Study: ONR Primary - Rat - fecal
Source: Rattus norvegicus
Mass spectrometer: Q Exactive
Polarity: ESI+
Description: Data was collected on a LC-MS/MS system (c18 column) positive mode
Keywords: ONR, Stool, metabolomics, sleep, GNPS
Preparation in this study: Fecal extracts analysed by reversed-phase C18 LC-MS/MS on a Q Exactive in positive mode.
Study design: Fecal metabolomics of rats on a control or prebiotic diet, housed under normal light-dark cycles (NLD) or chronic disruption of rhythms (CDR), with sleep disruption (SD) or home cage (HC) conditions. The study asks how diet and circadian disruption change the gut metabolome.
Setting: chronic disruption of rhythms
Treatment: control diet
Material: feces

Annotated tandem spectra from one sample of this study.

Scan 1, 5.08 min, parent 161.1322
strong (>30%): 105.0699 [C8H9+ (loss of C4H8)] 119.0855 [C9H11+ (loss of C3H6)] 161.1325 [precursor]
medium (5-30%): 67.0546 [C5H7+ (loss of C7H10)] 69.0702 [C5H9+ (loss of C7H8)] 79.0544 [C6H7+ (loss of C6H10)] 81.0700 [C6H9+ (loss of C6H8)] 91.0542 [C7H7+ (loss of C5H10)] 93.0698 [C7H9+ (loss of C5H8)] 133.1011 [C10H13+ (loss of C2H4)]
weak (<5%): 55.0547 [C4H7+] 95.0855 [C7H11+ (loss of C5H6)] 106.0735 107.0853 [C8H11+ (loss of C4H6)] 120.0885 134.1046
Interpretation: Ion formula C12H17+; adduct and structure open.

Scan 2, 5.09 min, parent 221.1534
strong (>30%): 107.0855 [C8H11+] 161.1325 [C12H17+ (loss of C2H4O2)] 203.1431 [C14H19O+ (loss of H2O)] 221.1537 [precursor]
medium (5-30%): 69.0701 [C5H9+] 79.0544 [C6H7+] 81.0700 [C6H9+] 85.0649 [C5H9O+] 93.0699 [C7H9+] 95.0856 [C7H11+] 105.0699 [C8H9+] 109.0647 [C7H9O+] 119.0855 [C9H11+] 121.1012 [C9H13+] 127.0752 [C7H11O2+ (loss of C7H10)] 133.1011 [C10H13+ (loss of C4H8O2)] 143.0855 [C11H11+ (loss of C3H10O2)] 147.0804 [C10H11O+ (loss of C4H10O)] 159.1169 [C12H15+ (loss of C2H6O2)] 161.0967 [C11H13O+ (loss of C3H8O)] 162.1361 165.0910 [C10H13O2+ (loss of C4H8)] 175.1120 [C12H15O+ (loss of C2H6O)] 175.1480 [C13H19+ (loss of CH2O2)] 185.1324 [C14H17+ (loss of 2 H2O)]
weak (<5%): 55.0547 67.0545 83.0855 91.0543 [C7H7+] 97.0647 101.0596 [C5H9O2+] 145.1010 [C11H13+ (loss of C3H8O2)] 147.1169 [C11H15+ (loss of C3H6O2)] 153.0912 157.1012 [C12H13+ (loss of C2H8O2)] 204.1460
Interpretation: Ion formula C14H21O2+; adduct and structure open.

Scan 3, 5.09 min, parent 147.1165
strong (>30%): 105.0699 [C8H9+ (loss of C3H6)] 119.0856 [C9H11+ (loss of C2H4)] 147.1169 [precursor]
medium (5-30%): 67.0546 [C5H7+ (loss of C6H8)] 79.0544 [C6H7+ (loss of C5H8)] 81.0700 [C6H9+ (loss of C5H6)] 91.0543 [C7H7+ (loss of C4H8)] 123.9644
weak (<5%): 55.0547 64.9276 69.0703 [C5H9+ (loss of C6H6)] 93.0699 [C7H9+ (loss of C4H6)] 105.9539 106.0732 107.0854 120.0888 124.0151 145.1011
Interpretation: Ion formula C11H15+; adduct and structure open.

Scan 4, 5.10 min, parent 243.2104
strong (>30%): 243.2106 [precursor]
medium (5-30%): 81.0700 [C6H9+] 93.0698 [C7H9+] 95.0855 [C7H11+] 105.0699 [C8H9+] 107.0855 [C8H11+] 109.1012 [C8H13+] 119.0854 [C9H11+] 121.1011 [C9H13+] 133.1011 [C10H13+] 135.1168 [C10H15+] 147.1168 [C11H15+ (loss of C7H12)] 149.1325 [C11H17+ (loss of C7H10)] 159.1167 [C12H15+ (loss of C6H12)] 161.1325 [C12H17+ (loss of C6H10)] 173.1324 [C13H17+ (loss of C5H10)] 187.1481 [C14H19+ (loss of C4H8)] 201.1637 [C15H21+ (loss of C3H6)]
weak (<5%): 67.0545 [C5H7+] 69.0701 [C5H9+] 79.0544 [C6H7+] 82.0734 83.0856 [C6H11+] 91.0542 [C7H7+] 123.1166 [C9H15+] 131.0854 [C10H11+] 136.1202 145.1011 [C11H13+ (loss of C7H14)] 148.1197 163.1480 [C12H19+ (loss of C6H8)] 169.1012 175.1482 [C13H19+ (loss of C5H8)] 183.1160 188.1518 215.1795 [C16H23+ (loss of C2H4)] 225.1642
Interpretation: Ion formula C18H27+; adduct and structure open.

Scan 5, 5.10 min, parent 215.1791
strong (>30%): 215.1796 [precursor]
medium (5-30%): 81.0700 [C6H9+] 93.0699 [C7H9+] 95.0855 [C7H11+] 105.0699 [C8H9+] 107.0855 [C8H11+] 119.0855 [C9H11+ (loss of C7H12)] 121.1011 [C9H13+ (loss of C7H10)] 133.1011 [C10H13+ (loss of C6H10)] 145.1012 [C11H13+ (loss of C5H10)] 159.1169 [C12H15+ (loss of C4H8)] 173.1325 [C13H17+ (loss of C3H6)]
weak (<5%): 55.0547 67.0546 [C5H7+] 69.0701 [C5H9+] 79.0544 [C6H7+] 83.0857 [C6H11+] 91.0542 [C7H7+] 97.1013 109.1012 [C8H13+] 117.0699 [C9H9+ (loss of C7H14)] 123.1171 131.0855 [C10H11+ (loss of C6H12)] 134.1045 135.1167 [C10H15+ (loss of C6H8)] 146.1047 147.1168 [C11H15+ (loss of C5H8)] 155.0853 160.1213 169.1011 171.1165 [C13H15+ (loss of C3H8)] 175.1482 [C13H19+ (loss of C3H4)] 187.1481 [C14H19+ (loss of C2H4)] 197.1322
Interpretation: Ion formula C16H23+; adduct and structure open. May be an in-source fragment.

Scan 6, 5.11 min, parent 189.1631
strong (>30%): 189.1638 [precursor]
medium (5-30%): 81.0700 [C6H9+] 93.0699 [C7H9+ (loss of C7H12)] 95.0855 [C7H11+ (loss of C7H10)] 105.0699 [C8H9+ (loss of C6H12)] 107.0855 [C8H11+ (loss of C6H10)] 109.1012 [C8H13+ (loss of C6H8)] 119.0856 [C9H11+ (loss of C5H10)] 121.1012 [C9H13+ (loss of C5H8)] 133.1011 [C10H13+ (loss of C4H8)] 147.1168 [C11H15+ (loss of C3H6)] 161.1325 [C12H17+ (loss of C2H4)]
weak (<5%): 55.0547 67.0546 [C5H7+] 69.0702 [C5H9+] 79.0544 [C6H7+] 82.0733 83.0858 91.0542 [C7H7+ (loss of C7H14)] 94.0733 96.0889 97.1012 106.0732 108.0888 120.0892 123.1168 131.0857 134.1042 135.1173 143.0853 145.1013 [C11H13+ (loss of C3H8)] 147.0801 148.1203 162.1361 171.1167
Interpretation: Ion formula C14H21+; adduct and structure open.

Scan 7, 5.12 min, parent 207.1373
strong (>30%): 147.1168 [C11H15+ (loss of C2H4O2)]
medium (5-30%): 55.0547 [C4H7+] 93.0699 [C7H9+] 105.0699 [C8H9+] 107.0855 [C8H11+] 119.0855 [C9H11+ (loss of C4H8O2)] 133.1012 [C10H13+ (loss of C3H6O2)] 145.1011 [C11H13+ (loss of C2H6O2)] 148.1201 161.1325 [C12H17+ (loss of CH2O2)] 171.1168 [C13H15+ (loss of 2 H2O)] 189.1273 [C13H17O+ (loss of H2O)] 207.1379 [precursor]
weak (<5%): 69.0701 79.0544 81.0700 [C6H9+] 83.0493 84.9598 91.0542 [C7H7+] 99.0440 [C5H7O2+] 101.0597 133.0649 143.0856 147.0803 161.0961
Interpretation: Ion formula C13H19O2+; adduct and structure open.

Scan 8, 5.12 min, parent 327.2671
strong (>30%): 215.1796 [C16H23+] 309.2573 [C23H33+ (loss of H2O)] 327.2681 [precursor]
medium (5-30%): 81.0700 [C6H9+] 93.0699 [C7H9+] 95.0856 [C7H11+] 105.0699 [C8H9+] 107.0855 [C8H11+] 109.1012 [C8H13+] 119.0855 [C9H11+] 121.1012 [C9H13+] 133.1011 [C10H13+] 145.1012 [C11H13+] 147.1168 [C11H15+] 149.1325 [C11H17+] 159.1169 [C12H15+] 161.1325 [C12H17+] 163.1481 [C12H19+] 175.1482 [C13H19+] 199.1482 [C15H19+] 201.1637 [C15H21+] 213.1638 [C16H21+] 216.1828
weak (<5%): 67.0546 79.0544 91.0542 131.0856 135.1168 173.1326 [C13H17+] 185.1333 187.1480 [C14H19+] 189.1638 202.0840 203.1796 227.1798 310.2607
Interpretation: Ion formula C23H35O+; adduct and structure open. Likely class: Steroids and steroid derivatives.

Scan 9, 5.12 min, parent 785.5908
strong (>30%): 357.2789 [C24H37O2+]
medium (5-30%): 81.0701 [C6H9+] 95.0855 [C7H11+] 121.1012 [C9H13+] 135.1168 [C10H15+] 147.1167 [C11H15+] 149.1325 [C11H17+] 161.1325 [C12H17+] 175.1482 [C13H19+] 189.1638 [C14H21+] 215.1800 [C16H23+] 221.1536 [C14H21O2+] 275.2005 [C18H27O2+] 339.2688 [C24H35O+] 358.2819
weak (<5%): 93.0699 101.0597 105.0698 107.0854 [C8H11+] 109.1012 [C8H13+] 119.0855 133.1010 [C10H13+] 151.1112 159.1167 163.1478 181.1223 [C11H17O2+] 193.1229 195.1378 201.1638 203.1799 207.1384 229.1948 243.2104 247.1692 [C16H23O2+] 321.2578
Interpretation: Ion formula C48H81O8+; adduct and structure open.
Structure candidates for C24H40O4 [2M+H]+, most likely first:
Hyodeoxycholic acid, CC(CCC(=O)O)C1CCC2C3CC(O)C4CC(O)CCC4(C)C3CCC12C: 0.30
ChenoDeoxyCholic acid, CC(CCC(=O)O)C1CCC2C3C(O)CC4CC(O)CCC4(C)C3CCC12C: 0.12
CC(CCC(=O)O)C1CCC2C3CCC4CC(O)CCC4(C)C3C(O)CC12C: 0.04
something else: 0.54

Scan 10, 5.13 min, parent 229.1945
strong (>30%): 229.1951 [precursor]
medium (5-30%): 81.0700 [C6H9+] 93.0699 [C7H9+] 95.0855 [C7H11+] 105.0700 [C8H9+] 107.0855 [C8H11+] 119.0856 [C9H11+] 121.1012 [C9H13+] 133.1012 [C10H13+ (loss of C7H12)] 135.1168 [C10H15+ (loss of C7H10)] 145.1012 [C11H13+ (loss of C6H12)] 147.1168 [C11H15+ (loss of C6H10)] 159.1170 [C12H15+ (loss of C5H10)] 173.1324 [C13H17+ (loss of C4H8)] 187.1481 [C14H19+ (loss of C3H6)] 211.1482
weak (<5%): 67.0546 [C5H7+] 69.0703 [C5H9+] 79.0544 [C6H7+] 91.0542 [C7H7+] 109.1012 [C8H13+] 117.0698 [C9H9+] 123.0802 123.1165 [C9H15+] 131.0855 [C10H11+ (loss of C7H14)] 143.0854 [C11H11+ (loss of C6H14)] 149.1325 [C11H17+ (loss of C6H8)] 155.0858 157.1015 [C12H13+ (loss of C5H12)] 161.1328 [C12H17+ (loss of C5H8)] 169.1012 171.1177 [C13H15+ (loss of C4H10)] 183.1177 185.1324 [C14H17+ (loss of C3H8)] 196.1252 201.1635 [C15H21+ (loss of C2H4)]
Interpretation: Ion formula C17H25+; adduct and structure open.

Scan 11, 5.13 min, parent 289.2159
strong (>30%): 289.2159 [precursor]
medium (5-30%): 81.0701 [C6H9+] 93.0700 [C7H9+] 95.0856 [C7H11+] 99.0441 [C5H7O2+] 105.0700 [C8H9+] 107.0856 [C8H11+] 109.1013 [C8H13+] 119.0856 [C9H11+] 121.1012 [C9H13+] 123.1167 [C9H15+] 133.1012 [C10H13+] 135.1169 [C10H15+] 147.1169 [C11H15+] 149.1328 [C11H17+] 159.1170 [C12H15+] 161.1324 [C12H17+] 175.1482 [C13H19+] 179.1068 [C11H15O2+] 181.1225 [C11H17O2+] 189.1638 [C14H21+] 193.1222 [C12H17O2+ (loss of C7H12)] 253.1948 [C19H25+ (loss of 2 H2O)] 271.2056 [C19H27O+ (loss of H2O)]
weak (<5%): 67.0547 [C5H7+] 69.0702 [C5H9+] 101.0598 [C5H9O2+] 135.0805 [C9H11O+] 145.1012 [C11H13+] 149.0959 [C10H13O+] 163.1123 [C11H15O+] 173.1324 [C13H17+] 175.1118 [C12H15O+] 195.1381 [C12H19O2+ (loss of C7H10)] 229.1956 [C17H25+ (loss of C2H4O2)] 233.1533 [C15H21O2+ (loss of C4H8)]
Interpretation: Ion formula C19H29O2+; adduct and structure open.

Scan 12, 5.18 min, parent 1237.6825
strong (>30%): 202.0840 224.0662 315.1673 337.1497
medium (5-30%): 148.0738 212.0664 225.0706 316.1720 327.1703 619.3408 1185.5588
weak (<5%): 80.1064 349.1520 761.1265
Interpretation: Unassigned.

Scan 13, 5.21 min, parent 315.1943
strong (>30%): 187.1118 [C13H15O+] 269.1906 [C19H25O+ (loss of CH2O2)] 315.1959 [precursor]
medium (5-30%): 81.0702 [C6H9+] 83.0856 [C6H11+] 93.0703 [C7H9+] 95.0857 [C7H11+] 107.0854 [C8H11+] 119.0857 [C9H11+] 121.1017 [C9H13+] 131.0853 [C10H11+] 133.1011 [C10H13+] 135.1169 [C10H15+] 145.1013 [C11H13+] 147.1171 [C11H15+] 149.0964 [C10H13O+] 151.1119 [C10H15O+] 159.1171 [C12H15+] 169.1010 [C13H13+] 173.1329 [C13H17+] 185.1314 195.1176 [C15H15+] 197.1335 [C15H17+] 203.1070 [C13H15O2+] 209.1319 [C16H17+] 241.1948 [C18H25+ (loss of C2H2O3)] 242.1967 251.1793 [C19H23+ (loss of CH2O2 + H2O)] 279.2115 297.1877 297.2209 308.8109
weak (<5%): 57.0813 63.0632 67.0545 [C5H7+] 195.7662
Interpretation: Ion formula C20H27O3+; adduct and structure open.

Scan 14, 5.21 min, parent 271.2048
strong (>30%): 125.0960 [C8H13O+] 253.1951 [C19H25+ (loss of H2O)] 271.2059 [precursor]
medium (5-30%): 67.0549 [C5H7+] 69.0701 [C5H9+] 79.0543 [C6H7+] 81.0699 [C6H9+] 95.0855 [C7H11+] 99.0803 [C6H11O+] 107.0855 [C8H11+] 109.1016 [C8H13+] 131.0858 [C10H11+] 135.1175 [C10H15+] 145.1009 [C11H13+] 147.1156 149.0960 [C10H13O+] 157.1015 [C12H13+] 159.1167 [C12H15+] 171.1168 [C13H15+] 173.1322 [C13H17+ (loss of C6H10O)] 185.1326 [C14H17+ (loss of C5H10O)] 187.1487 [C14H19+ (loss of C5H8O)] 197.1329 [C15H17+ (loss of C4H10O)] 268.1225
weak (<5%): 52.0258
Interpretation: Ion formula C19H27O+; adduct and structure open.
Structure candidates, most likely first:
Dehydroepiandrosterone, CC12CCC3C(CC=C4CC(O)CCC43C)C1CCC2=O as [M+H-H2O]+: 0.30
C=C1CCCC(C)=C1C=CC(C)=CC=CC(C)=CCO as [M+H]+: 0.09
CC1(C)CC(O)CC2=CCC3C4=CC=CC4CCC3C21 as [M+H]+: 0.04
CC12CCC3C(=CC=C4CCCCC43C)C1CCC2=O as [M+H]+: 0.04
CC1(C)C(=O)CCC2(C)C3CC4CCC3(CCC12)CC4=O as [M+H-H2O]+: 0.03
something else: 0.50

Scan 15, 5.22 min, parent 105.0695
strong (>30%): 105.0700 [precursor]
medium (5-30%): 53.0391 [C4H5+ (loss of C4H4)] 79.0545 [C6H7+ (loss of C2H2)] 103.0543
weak (<5%): 58.0656 61.0402 80.0578 95.0492
Interpretation: Ion formula C8H9+; adduct and structure open.

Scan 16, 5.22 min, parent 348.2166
strong (>30%): 203.1066 [C13H15O2+] 285.1848 [C19H25O2+ (loss of CH5NO2)]
medium (5-30%): 95.0856 [C7H11+] 109.1013 [C8H13+] 157.1014 [C12H13+] 189.0910 [C12H13O2+] 239.1793 [C18H23+] 286.1879 348.2189 [precursor]
weak (<5%): 107.0860 133.1010 143.0857 163.0751 204.1101 215.1077 331.1888
Interpretation: Ion C20H30NO4+, likely [M+NH4]+ of C20H26O4; structure open.
Structure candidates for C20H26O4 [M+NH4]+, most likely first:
CC(C(=O)O)c1ccc2c(c1)CCC1C(C)(C(=O)O)CCCC21C: 0.36
something else: 0.64

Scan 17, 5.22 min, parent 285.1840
strong (>30%): 109.1012 [C8H13+] 131.0856 [C10H11+] 133.1012 [C10H13+] 239.1794 [C18H23+ (loss of CH2O2)] 285.1848 [precursor]
medium (5-30%): 67.0547 [C5H7+] 81.0701 [C6H9+] 93.0700 [C7H9+] 95.0855 [C7H11+] 117.0700 [C9H9+] 121.1014 [C9H13+] 132.0891 143.0857 [C11H11+] 145.1015 [C11H13+] 157.1012 [C12H13+] 163.0755 [C10H11O2+] 165.0184 169.1013 [C13H13+] 183.0292 183.1171 [C14H15+] 189.0910 [C12H13O2+ (loss of C7H12)] 197.1328 [C15H17+ (loss of C4H8O2)] 203.1065 [C13H15O2+ (loss of C6H10)] 215.1066 [C14H15O2+ (loss of C5H10)]
weak (<5%): 83.0857 105.0699 119.0858 [C9H11+] 135.0806 135.1170 147.1170 155.0855 171.1170 [C13H15+] 211.1488 229.1220 240.1826
Interpretation: Ion formula C19H25O2+; adduct and structure open.

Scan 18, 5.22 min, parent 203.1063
strong (>30%): 157.1013 [C12H13+ (loss of CH2O2)] 203.1067 [precursor]
medium (5-30%): 129.0701 [C10H9+ (loss of C3H6O2)] 158.1045
weak (<5%): 81.0704 95.0855 [C7H11+] 107.0857 119.0856 133.1013 142.0777 147.1168 185.1328
Interpretation: Ion formula C13H15O2+; adduct and structure open.
